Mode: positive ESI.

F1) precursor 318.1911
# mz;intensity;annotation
85.065;8.9;C5H9O+
93.070;12.9;C7H9+
95.049;16.6;C6H7O+
99.044;29.8;C5H7O2+
101.060;10.7;C5H9O2+
109.065;10.1;C7H9O+
132.029;9.2;
137.096;8.6;C9H13O+
153.091;12.7;C9H13O2+
167.107;8.5;C10H15O2+
181.086;7.6;
183.102;20.8;C10H15O3+
205.123;10.5;C13H17O2+
219.113;14.7;
247.133;21.1;C15H19O3+ (H9NO3 lost)
265.143;100.0;C15H21O4+ (2 H2O + NH3 lost)
266.147;18.0;
283.154;15.5;C15H23O5+ (H2O + NH3 lost)
Assignment: C15H28NO6+; most likely C15H24O6 as [M+NH4]+. No structure assigned. Confidence 0.96. Elutes at 2.3 min.

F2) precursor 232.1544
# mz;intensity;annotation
86.097;7.6;
95.049;7.4;C6H7O+
99.044;14.4;C5H7O2+
111.081;58.1;C7H11O+
123.081;7.1;C8H11O+
125.060;10.2;C7H9O2+
139.076;100.0;C8H11O2+ (C3H11NO2 lost)
151.076;11.2;C9H11O2+ (C2H11NO2 lost)
157.086;27.8;C8H13O3+ (C3H9NO lost)
161.060;12.3;
167.070;14.7;
172.133;15.6;C9H18NO2+ (C2H4O2 lost)
179.107;14.3;C11H15O2+ (2 H2O + NH3 lost)
197.118;9.7;C11H17O3+ (H2O + NH3 lost)
199.097;9.9;
216.159;21.6;
217.107;18.0;
232.154;8.5;precursor
Assignment: C11H22NO4+; most likely C11H18O4 as [M+NH4]+. No structure assigned. Confidence 0.97. Elutes at 2.3 min.

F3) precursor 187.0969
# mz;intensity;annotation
79.054;9.3;C6H7+
81.070;16.8;C6H9+
95.085;32.5;C7H11+ (C2H4O4 lost)
96.089;2.7;
97.065;2.9;
105.070;12.1;C8H9+ (CH6O4 lost)
123.081;100.0;C8H11O+ (CH2O2 + H2O lost)
124.084;9.3;
125.060;2.9;
133.065;2.9;
141.091;9.3;C8H13O2+ (CH2O2 lost)
151.075;37.0;C9H11O2+ (2 H2O lost)
152.079;3.8;
169.086;15.1;C9H13O3+ (H2O lost)
187.097;6.3;precursor
Assignment: C9H15O4+; most likely C9H14O4 as [M+H]+. No structure assigned. Confidence 0.83. Elutes at 2.2 min.

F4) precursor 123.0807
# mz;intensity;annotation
55.018;2.8;C3H3O+ (C5H8 lost)
55.055;3.5;C4H7+ (C4H4O lost)
67.055;31.5;C5H7+ (C3H4O lost)
68.058;1.9;
70.013;2.1;
79.018;4.9;C5H3O+ (C3H8 lost)
79.054;40.0;C6H7+ (C2H4O lost)
80.058;2.4;
81.034;2.1;
81.070;21.3;C6H9+ (C2H2O lost)
82.073;1.6;
93.070;8.1;C7H9+ (CH2O lost)
95.049;9.0;C6H7O+ (C2H4 lost)
95.086;65.4;C7H11+ (CO lost)
96.081;1.6;
96.089;5.1;
105.070;11.1;C8H9+ (H2O lost)
123.081;100.0;precursor
Assignment: Composition C8H11O+; not identified further. Confidence 1.00. Elutes at 2.2 min.

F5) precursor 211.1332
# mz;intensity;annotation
71.049;12.3;C4H7O+
93.070;8.4;C7H9+
95.049;73.8;C6H7O+
95.086;4.4;C7H11+
96.052;5.2;
99.044;100.0;C5H7O2+
100.047;5.7;
107.086;4.4;C8H11+
109.065;25.5;C7H9O+
133.101;8.5;C10H13+ (C2H6O3 lost)
135.081;23.8;C9H11O+ (C3H8O2 lost)
149.060;4.3;C9H9O2+ (C3H10O lost)
151.112;13.0;C10H15O+ (C2H4O2 lost)
153.091;32.3;C9H13O2+ (C3H6O lost)
154.094;3.7;
169.122;26.1;C10H17O2+ (C2H2O lost)
175.112;5.0;C12H15O+ (2 H2O lost)
211.133;5.9;precursor
Assignment: Composition C12H19O3+; not identified further. Confidence 1.00. Elutes at 2.2 min.

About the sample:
Source: Homo sapiens
Instrument: Q Exactive
Study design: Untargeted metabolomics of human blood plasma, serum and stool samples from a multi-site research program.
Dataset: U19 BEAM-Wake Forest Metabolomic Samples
